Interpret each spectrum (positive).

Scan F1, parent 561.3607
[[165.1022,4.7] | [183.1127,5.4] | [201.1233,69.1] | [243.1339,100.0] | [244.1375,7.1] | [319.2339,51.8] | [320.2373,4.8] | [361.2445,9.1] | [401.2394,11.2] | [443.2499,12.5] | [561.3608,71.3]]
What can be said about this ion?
Putatively deferoxamine (C25H48N6O8, [M+H]+): CC(=O)N(O)CCCCCNC(=O)CCC(=O)N(O)CCCCCNC(=O)CCC(=O)N(O)CCCCCN. Class: Organic acids and derivatives / Carboxylic acids and derivatives. Retention 2.3 min.
Fragment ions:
- m/z 165.1022 C9H13N2O+
- m/z 183.1127 C9H15N2O2+
- m/z 201.1233 C9H17N2O3+
- m/z 319.2339 C14H31N4O4+ from *N(O)CCCCCNC(=O)CCC(=O)N(O)CCCCCN
- m/z 361.2445 C16H33N4O5+
- m/z 401.2394 C18H33N4O6+ (loss of C7H16N2O2)
- m/z 443.2499 C20H35N4O7+ (loss of C5H14N2O)
- m/z 561.3608 C25H49N6O8+ precursor

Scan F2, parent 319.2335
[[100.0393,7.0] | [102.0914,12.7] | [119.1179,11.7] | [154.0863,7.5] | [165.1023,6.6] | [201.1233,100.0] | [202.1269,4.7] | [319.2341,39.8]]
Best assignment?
Composition C14H31N4O4+; not identified further. May be an in-source fragment. Retention 2.2 min.
Fragment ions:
- m/z 100.0393 C4H6NO2+
- m/z 102.0914 C5H12NO+
- m/z 119.1179 C5H15N2O+
- m/z 154.0863 C8H12NO2+ (loss of C6H19N3O2)
- m/z 165.1023 C9H13N2O+ (loss of C5H18N2O3)
- m/z 201.1233 C9H17N2O3+ (loss of C5H14N2O)
- m/z 319.2341 C14H31N4O4+ precursor

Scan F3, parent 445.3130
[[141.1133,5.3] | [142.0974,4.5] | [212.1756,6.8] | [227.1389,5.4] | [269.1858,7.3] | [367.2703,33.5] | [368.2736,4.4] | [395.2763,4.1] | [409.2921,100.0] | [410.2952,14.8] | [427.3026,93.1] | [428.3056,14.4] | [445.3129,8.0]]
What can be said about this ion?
Composition C20H41N6O5+; not identified further. Another ion of the same compound would help confirm this. Retention 2.3 min.
Fragment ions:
- m/z 141.1133 C6H13N4+
- m/z 142.0974 C6H12N3O+
- m/z 212.1756 C11H22N3O+
- m/z 227.1389 C11H19N2O3+
- m/z 269.1858 C14H25N2O3+ (loss of C6H16N4O2)
- m/z 367.2703 C19H35N4O3+ (loss of CH6N2O2)
- m/z 395.2763 C19H35N6O3+ (loss of CH6O2)
- m/z 409.2921 C20H37N6O3+ (loss of 2 H2O)
- m/z 427.3026 C20H39N6O4+ (loss of H2O)
- m/z 445.3129 C20H41N6O5+ precursor

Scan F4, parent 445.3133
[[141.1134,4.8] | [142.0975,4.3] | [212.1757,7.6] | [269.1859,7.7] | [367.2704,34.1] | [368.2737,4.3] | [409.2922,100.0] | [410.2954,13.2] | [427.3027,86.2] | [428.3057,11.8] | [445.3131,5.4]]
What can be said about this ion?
Composition C20H41N6O5+; not identified further. Another ion of the same compound would help confirm this. Retention 2.4 min.
Fragment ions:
- m/z 141.1134 C6H13N4+
- m/z 142.0975 C6H12N3O+
- m/z 212.1757 C11H22N3O+
- m/z 269.1859 C14H25N2O3+ (loss of C6H16N4O2)
- m/z 367.2704 C19H35N4O3+ (loss of CH6N2O2)
- m/z 409.2922 C20H37N6O3+ (loss of 2 H2O)
- m/z 427.3027 C20H39N6O4+ (loss of H2O)
- m/z 445.3131 C20H41N6O5+ precursor

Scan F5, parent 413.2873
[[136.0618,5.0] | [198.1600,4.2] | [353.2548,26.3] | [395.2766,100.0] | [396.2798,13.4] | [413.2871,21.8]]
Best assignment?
Tentative: Leupeptin analogue LVR (or VLR) (C19H36N6O4, [M+H]+), CC(=O)NC(CC(C)C)C(=O)NC(C(=O)NC(C=O)CCCN=C(N)N)C(C)C, or a close isomer. Compound class: Carboxylic acids and derivatives. Retention 2.4 min.
Fragment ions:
- m/z 198.1600 C10H20N3O+
- m/z 353.2548 C18H33N4O3+ (loss of CH4N2O)
- m/z 395.2766 C19H35N6O3+ (loss of H2O)
- m/z 413.2871 C19H37N6O4+ precursor

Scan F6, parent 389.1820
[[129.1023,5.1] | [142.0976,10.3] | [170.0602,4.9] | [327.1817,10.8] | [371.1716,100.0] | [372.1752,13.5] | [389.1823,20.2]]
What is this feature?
Composition C19H25N4O5+; not identified further. Retention 2.0 min.
Fragment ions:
- m/z 129.1023 C6H13N2O+
- m/z 142.0976 C6H12N3O+
- m/z 170.0602 C11H8NO+
- m/z 327.1817 C18H23N4O2+ (loss of CH2O3)
- m/z 371.1716 C19H23N4O4+ (loss of H2O)
- m/z 389.1823 C19H25N4O5+ precursor

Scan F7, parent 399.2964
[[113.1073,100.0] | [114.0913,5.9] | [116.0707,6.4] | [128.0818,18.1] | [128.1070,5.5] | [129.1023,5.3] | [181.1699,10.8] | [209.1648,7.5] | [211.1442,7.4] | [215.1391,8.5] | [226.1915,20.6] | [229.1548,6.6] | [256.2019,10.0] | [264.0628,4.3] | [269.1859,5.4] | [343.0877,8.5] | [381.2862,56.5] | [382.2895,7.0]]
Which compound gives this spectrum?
Likely formula C20H38N4O4 ([M+H]+, ion C20H39N4O4+). Likely class: Carboxylic acids and derivatives. Retention 2.5 min.
Chance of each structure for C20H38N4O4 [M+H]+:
- CC(=O)NC(CC(C)C)C(=O)NC(CC(C)C)C(=O)NC(C=O)CCCCN: 9%
- CCC(C)C(NC(C)=O)C(=O)NC(CC(C)C)C(=O)NC(C=O)CCCCN: 4%
- CCC(C)C(NC(=O)C(CC(C)C)NC(C)=O)C(=O)NC(C=O)CCCCN: 4%
- none of these: 83%
Fragment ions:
- m/z 113.1073 C6H13N2+
- m/z 114.0913 C6H12NO+
- m/z 116.0707 C5H10NO2+
- m/z 128.0818 C5H10N3O+
- m/z 128.1070 C7H14NO+
- m/z 129.1023 C6H13N2O+
- m/z 181.1699 C11H21N2+
- m/z 209.1648 C12H21N2O+ (loss of C8H18N2O3)
- m/z 211.1442 C11H19N2O2+ (loss of C9H20N2O2)
- m/z 215.1391 C10H19N2O3+ (loss of C10H20N2O)
- m/z 226.1915 C12H24N3O+ (loss of C8H15NO3)
- m/z 229.1548 C11H21N2O3+ (loss of C9H18N2O)
- m/z 256.2019 C13H26N3O2+ (loss of C7H13NO2)
- m/z 269.1859 C14H25N2O3+ (loss of C6H14N2O)
- m/z 381.2862 C20H37N4O3+ (loss of H2O)

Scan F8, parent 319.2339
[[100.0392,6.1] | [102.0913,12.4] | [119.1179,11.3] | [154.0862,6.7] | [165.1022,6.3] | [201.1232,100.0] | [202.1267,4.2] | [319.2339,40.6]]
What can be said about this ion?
Likely formula C14H30N4O4 ([M+H]+, ion C14H31N4O4+). Retention 2.3 min.
Chance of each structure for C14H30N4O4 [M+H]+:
- NCCCCCN(O)C(=O)CCC(=O)NCCCCCNO (in silico): 15%
- NCCCCCN(O)C(=O)CCC(=O)N(O)CCCCCN (in silico): 6%
- none of these: 79%
Fragment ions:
- m/z 100.0392 C4H6NO2+
- m/z 102.0913 C5H12NO+
- m/z 119.1179 C5H15N2O+
- m/z 154.0862 C8H12NO2+ (loss of C6H19N3O2)
- m/z 165.1022 C9H13N2O+ (loss of C5H18N2O3)
- m/z 201.1232 C9H17N2O3+ (loss of C5H14N2O)
- m/z 319.2339 C14H31N4O4+ precursor

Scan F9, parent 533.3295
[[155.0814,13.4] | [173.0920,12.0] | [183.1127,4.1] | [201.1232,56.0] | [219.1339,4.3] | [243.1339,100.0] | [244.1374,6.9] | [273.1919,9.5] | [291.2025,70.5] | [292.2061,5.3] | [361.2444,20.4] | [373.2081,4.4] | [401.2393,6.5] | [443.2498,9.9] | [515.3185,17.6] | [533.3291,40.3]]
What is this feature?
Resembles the [M+H]+ spectrum of deferoxamine (CC(=O)N(O)CCCCCNC(=O)CCC(=O)N(O)CCCCCNC(=O)CCC(=O)N(O)CCCCCN, m/z 561.3606); the precursor differs by -C2H4. So [M+H]+ of C23H44N6O8. The scaffold is a hypothesis. Retention 2.1 min.
Fragment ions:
- m/z 155.0814 C7H11N2O2+
- m/z 173.0920 C7H13N2O3+
- m/z 183.1127 C9H15N2O2+
- m/z 201.1232 C9H17N2O3+
- m/z 243.1339 C11H19N2O4+
- m/z 291.2025 C12H27N4O4+
- m/z 361.2444 C16H33N4O5+ (loss of C7H12N2O3)
- m/z 373.2081 C16H29N4O6+ (loss of C7H16N2O2)
- m/z 401.2393 C18H33N4O6+ (loss of C5H12N2O2)
- m/z 443.2498 C20H35N4O7+ (loss of C3H10N2O)
- m/z 533.3291 C23H45N6O8+ precursor

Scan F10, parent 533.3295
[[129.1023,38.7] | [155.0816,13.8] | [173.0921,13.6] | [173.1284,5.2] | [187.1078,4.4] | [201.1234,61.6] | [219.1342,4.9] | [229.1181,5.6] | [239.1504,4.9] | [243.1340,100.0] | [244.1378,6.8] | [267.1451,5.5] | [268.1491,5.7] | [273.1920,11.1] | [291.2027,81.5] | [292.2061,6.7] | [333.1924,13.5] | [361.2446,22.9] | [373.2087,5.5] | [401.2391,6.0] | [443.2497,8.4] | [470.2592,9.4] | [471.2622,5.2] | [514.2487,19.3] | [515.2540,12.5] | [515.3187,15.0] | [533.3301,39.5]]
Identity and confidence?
Likely formula C23H44N6O8 ([M+H]+, ion C23H45N6O8+). Likely class: Fatty Acyls. Retention 2.2 min.
Chance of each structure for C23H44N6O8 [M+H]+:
- CC(=O)N(O)CCCCCNC(=O)CCC(=O)N(O)CCCCCNC(=O)CCC(=O)N(O)CCCN (in silico): 10%
- none of these: 90%
Fragment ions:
- m/z 129.1023 C6H13N2O+
- m/z 155.0816 C7H11N2O2+
- m/z 173.0921 C7H13N2O3+
- m/z 173.1284 C8H17N2O2+
- m/z 187.1078 C8H15N2O3+
- m/z 201.1234 C9H17N2O3+
- m/z 229.1181 C10H17N2O4+
- m/z 239.1504 C11H19N4O2+
- m/z 273.1920 C12H25N4O3+
- m/z 291.2027 C12H27N4O4+
- m/z 333.1924 C16H29O7+
- m/z 361.2446 C16H33N4O5+ (loss of C7H12N2O3)
- m/z 373.2087 C16H29N4O6+ (loss of C7H16N2O2)
- m/z 401.2391 C18H33N4O6+ (loss of C5H12N2O2)
- m/z 443.2497 C20H35N4O7+ (loss of C3H10N2O)
- m/z 470.2592 C21H36N5O7+ (loss of C2H9NO)
- m/z 515.3187 C23H43N6O7+ (loss of H2O)
- m/z 533.3301 C23H45N6O8+ precursor

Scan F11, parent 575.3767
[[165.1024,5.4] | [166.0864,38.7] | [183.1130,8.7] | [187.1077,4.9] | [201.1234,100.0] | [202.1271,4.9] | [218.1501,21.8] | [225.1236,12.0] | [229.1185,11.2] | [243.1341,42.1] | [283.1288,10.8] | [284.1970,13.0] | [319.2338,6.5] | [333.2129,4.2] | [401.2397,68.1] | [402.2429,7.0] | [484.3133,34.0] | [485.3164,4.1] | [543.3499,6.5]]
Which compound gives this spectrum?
Likely formula C26H50N6O8 ([M+H]+, ion C26H51N6O8+). Retention 2.2 min.
Fragment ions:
- m/z 165.1024 C9H13N2O+
- m/z 166.0864 C9H12NO2+
- m/z 183.1130 C9H15N2O2+
- m/z 187.1077 C8H15N2O3+
- m/z 201.1234 C9H17N2O3+
- m/z 218.1501 C9H20N3O3+
- m/z 225.1236 C11H17N2O3+
- m/z 284.1970 C14H26N3O3+
- m/z 319.2338 C14H31N4O4+
- m/z 333.2129 C14H29N4O5+
- m/z 401.2397 C18H33N4O6+ (loss of C8H18N2O2)
- m/z 484.3133 C23H42N5O6+ (loss of C3H9NO2)
- m/z 543.3499 C25H47N6O7+ (loss of CH4O)

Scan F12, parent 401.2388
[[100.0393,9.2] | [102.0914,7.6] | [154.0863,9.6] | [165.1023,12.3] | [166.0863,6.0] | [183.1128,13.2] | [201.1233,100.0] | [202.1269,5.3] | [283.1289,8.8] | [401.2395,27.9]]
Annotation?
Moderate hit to Bisucaberin, O=C1CCC(=O)N(O)CCCCCNC(=O)CCC(=O)N(O)CCCCCN1; C18H32N4O6 as [M+H]+. The formula is firmer than the structure. Class: Phenylpropanoids and polyketides > Macrolactams. Possibly an in-source product of F11. Retention 2.2 min.
Fragment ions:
- m/z 100.0393 C4H6NO2+
- m/z 154.0863 C8H12NO2+
- m/z 165.1023 C9H13N2O+
- m/z 166.0863 C9H12NO2+
- m/z 183.1128 C9H15N2O2+
- m/z 201.1233 C9H17N2O3+
- m/z 283.1289 C13H19N2O5+ (loss of C5H14N2O)
- m/z 401.2395 C18H33N4O6+ precursor

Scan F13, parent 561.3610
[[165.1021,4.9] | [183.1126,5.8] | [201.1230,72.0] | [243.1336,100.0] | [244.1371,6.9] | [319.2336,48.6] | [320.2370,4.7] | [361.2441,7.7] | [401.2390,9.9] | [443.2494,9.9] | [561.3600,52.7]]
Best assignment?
Level 2: deferoxamine | C25H48N6O8 | [M+H]+ | CC(=O)N(O)CCCCCNC(=O)CCC(=O)N(O)CCCCCNC(=O)CCC(=O)N(O)CCCCCN. (Organic acids and derivatives > Carboxylic acids and derivatives). Retention 2.2 min.
Fragment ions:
- m/z 165.1021 C9H13N2O+
- m/z 183.1126 C9H15N2O2+
- m/z 201.1230 C9H17N2O3+
- m/z 243.1336 C11H19N2O4+ from *C(=O)CCC(=O)NCCCCCN(O)C(C)=O
- m/z 319.2336 C14H31N4O4+ from *N(O)CCCCCNC(=O)CCC(=O)N(O)CCCCCN
- m/z 361.2441 C16H33N4O5+
- m/z 401.2390 C18H33N4O6+ (loss of C7H16N2O2)
- m/z 443.2494 C20H35N4O7+ (loss of C5H14N2O)
- m/z 561.3600 C25H49N6O8+ precursor

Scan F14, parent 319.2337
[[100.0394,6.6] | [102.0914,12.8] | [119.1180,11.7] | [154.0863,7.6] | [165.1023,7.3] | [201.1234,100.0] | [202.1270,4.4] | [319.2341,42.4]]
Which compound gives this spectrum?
Composition C14H31N4O4+; not identified further. May be an in-source fragment. Retention 2.1 min.
Fragment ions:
- m/z 100.0394 C4H6NO2+
- m/z 102.0914 C5H12NO+
- m/z 119.1180 C5H15N2O+
- m/z 154.0863 C8H12NO2+ (loss of C6H19N3O2)
- m/z 165.1023 C9H13N2O+ (loss of C5H18N2O3)
- m/z 201.1234 C9H17N2O3+ (loss of C5H14N2O)
- m/z 319.2341 C14H31N4O4+ precursor

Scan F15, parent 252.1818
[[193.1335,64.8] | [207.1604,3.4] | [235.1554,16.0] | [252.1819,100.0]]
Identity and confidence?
Likely formula C12H21N5O ([M+H]+, ion C12H22N5O+). Retention 2.0 min.
Chance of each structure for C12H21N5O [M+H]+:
- Arglecin, CC(C)Cc1ncc(CCCNC(=N)N)[nH]c1=O: 21%
- CC(C)C1C(=O)C(CCCNC(=N)N)=NC=C1N: 8%
- C=C1NC(CCCN=C(N)N)C(=O)N2CCCC12 (in silico): 3%
- none of these: 68%
Fragment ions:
- m/z 193.1335 C11H17N2O+ (loss of CH5N3)
- m/z 207.1604 C11H19N4+ (loss of CH3NO)
- m/z 235.1554 C12H19N4O+ (loss of NH3)
- m/z 252.1819 C12H22N5O+ precursor

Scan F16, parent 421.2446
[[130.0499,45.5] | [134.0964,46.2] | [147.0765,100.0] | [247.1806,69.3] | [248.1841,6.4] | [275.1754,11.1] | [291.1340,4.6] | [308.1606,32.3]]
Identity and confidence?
Likely formula C21H32N4O5 ([M+H]+, ion C21H33N4O5+). Likely class: Polypeptides. Retention 2.2 min.
Fragment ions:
- m/z 130.0499 C5H8NO3+
- m/z 134.0964 C9H12N+
- m/z 147.0765 C5H11N2O3+
- m/z 247.1806 C15H23N2O+ (loss of C6H10N2O4)
- m/z 275.1754 C16H23N2O2+ (loss of C5H10N2O3)
- m/z 291.1340 C15H19N2O4+ (loss of C6H14N2O)
- m/z 308.1606 C15H22N3O4+ (loss of C6H11NO)

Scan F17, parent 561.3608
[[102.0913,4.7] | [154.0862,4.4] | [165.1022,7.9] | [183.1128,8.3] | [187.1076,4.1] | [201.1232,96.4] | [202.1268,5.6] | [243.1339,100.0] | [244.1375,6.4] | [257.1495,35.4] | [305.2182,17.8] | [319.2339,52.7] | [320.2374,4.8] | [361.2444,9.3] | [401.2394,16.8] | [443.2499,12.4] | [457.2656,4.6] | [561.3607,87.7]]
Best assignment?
[M+H]+ of deferoxamine (C25H48N6O8); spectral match. CC(=O)N(O)CCCCCNC(=O)CCC(=O)N(O)CCCCCNC(=O)CCC(=O)N(O)CCCCCN. Retention 2.4 min.
Fragment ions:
- m/z 102.0913 C5H12NO+
- m/z 154.0862 C8H12NO2+
- m/z 165.1022 C9H13N2O+
- m/z 183.1128 C9H15N2O2+
- m/z 201.1232 C9H17N2O3+
- m/z 243.1339 C11H19N2O4+ from *C(=O)CCC(=O)NCCCCCN(O)C(C)=O
- m/z 319.2339 C14H31N4O4+ from *N(O)CCCCCNC(=O)CCC(=O)N(O)CCCCCN
- m/z 361.2444 C16H33N4O5+
- m/z 401.2394 C18H33N4O6+ (loss of C7H16N2O2)
- m/z 443.2499 C20H35N4O7+ (loss of C5H14N2O)
- m/z 561.3607 C25H49N6O8+ precursor

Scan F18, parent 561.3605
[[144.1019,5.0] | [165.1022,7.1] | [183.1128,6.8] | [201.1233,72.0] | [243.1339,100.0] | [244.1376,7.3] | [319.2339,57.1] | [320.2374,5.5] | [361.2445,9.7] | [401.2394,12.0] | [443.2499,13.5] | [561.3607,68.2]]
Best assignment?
deferoxamine, C25H48N6O8, [M+H]+, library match (level 2). SMILES CC(=O)N(O)CCCCCNC(=O)CCC(=O)N(O)CCCCCNC(=O)CCC(=O)N(O)CCCCCN. Retention 2.5 min.
Fragment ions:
- m/z 144.1019 C7H14NO2+ from *CCCCCN(O)C(C)=O
- m/z 165.1022 C9H13N2O+
- m/z 183.1128 C9H15N2O2+
- m/z 201.1233 C9H17N2O3+
- m/z 319.2339 C14H31N4O4+ from *N(O)CCCCCNC(=O)CCC(=O)N(O)CCCCCN
- m/z 361.2445 C16H33N4O5+
- m/z 401.2394 C18H33N4O6+ (loss of C7H16N2O2)
- m/z 443.2499 C20H35N4O7+ (loss of C5H14N2O)
- m/z 561.3607 C25H49N6O8+ precursor

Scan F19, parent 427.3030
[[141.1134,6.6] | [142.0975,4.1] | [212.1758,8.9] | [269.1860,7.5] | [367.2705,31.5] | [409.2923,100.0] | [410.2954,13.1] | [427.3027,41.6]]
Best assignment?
C20H38N6O4, [M+H]+: leupeptin or an isomer (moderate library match). CC(=O)NC(CC(C)C)C(=O)NC(CC(C)C)C(=O)NC(C=O)CCCN=C(N)N. Class: Carboxylic acids and derivatives. Retention 2.4 min.
Fragment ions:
- m/z 141.1134 C6H13N4+
- m/z 142.0975 C6H12N3O+
- m/z 212.1758 C11H22N3O+
- m/z 269.1860 C14H25N2O3+ (loss of C6H14N4O)
- m/z 367.2705 C19H35N4O3+ (loss of CH4N2O)
- m/z 409.2923 C20H37N6O3+ (loss of H2O)
- m/z 427.3027 C20H39N6O4+ precursor

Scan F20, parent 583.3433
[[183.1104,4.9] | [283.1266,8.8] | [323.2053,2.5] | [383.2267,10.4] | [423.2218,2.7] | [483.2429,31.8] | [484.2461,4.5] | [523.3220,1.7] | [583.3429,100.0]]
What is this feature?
[M+Na]+ of C25H48N6O8: deferoxamine, CC(=O)N(O)CCCCCNC(=O)CCC(=O)N(O)CCCCCNC(=O)CCC(=O)N(O)CCCCCN, or an isomer much like it. Likely class: Fatty Acyls. Retention 2.3 min.
Chance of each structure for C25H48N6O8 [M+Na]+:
- deferoxamine, CC(=O)N(O)CCCCCNC(=O)CCC(=O)N(O)CCCCCNC(=O)CCC(=O)N(O)CCCCCN: 36%
- CCCC(CNC(=O)CCC(=O)N(O)CCCCCN)N(O)C(=O)CCC(=O)NCCCCCN(O)C(C)=O: 10%
- CCC(=O)N(C(=O)N(O)CCCCCN)C(CC)CCN(O)C(=O)CCC(=O)NCCCCCN(O)C(C)=O: 9%
- CC(=O)ONCCCCCNC(=O)CCC(=O)N(O)CCCCCNC(=O)CCC(=O)N(O)CCCCCN: 8%
- none of these: 37%
Fragment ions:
- m/z 183.1104 C7H16N2NaO2+
- m/z 483.2429 C20H36N4NaO8+ (loss of C5H12N2)
- m/z 523.3220 C23H44N6NaO6+ (loss of C2H4O2)
- m/z 583.3429 C25H48N6NaO8+ precursor

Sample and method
Organism: Streptomyces sp.
Acquired on: Q Exactive
Study design: Culture extracts of about 100 Streptomyces strains grown on ISP-2 agar medium were profiled by untargeted LC-MS/MS to expand public MS/MS data on actinomycete natural products. The design is a survey of many strains, with no treatment comparison.
Material: culture extract
Method: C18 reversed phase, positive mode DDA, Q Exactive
Time: 14 days
Extract: methanol
Medium: ISP-2 agar
Dataset: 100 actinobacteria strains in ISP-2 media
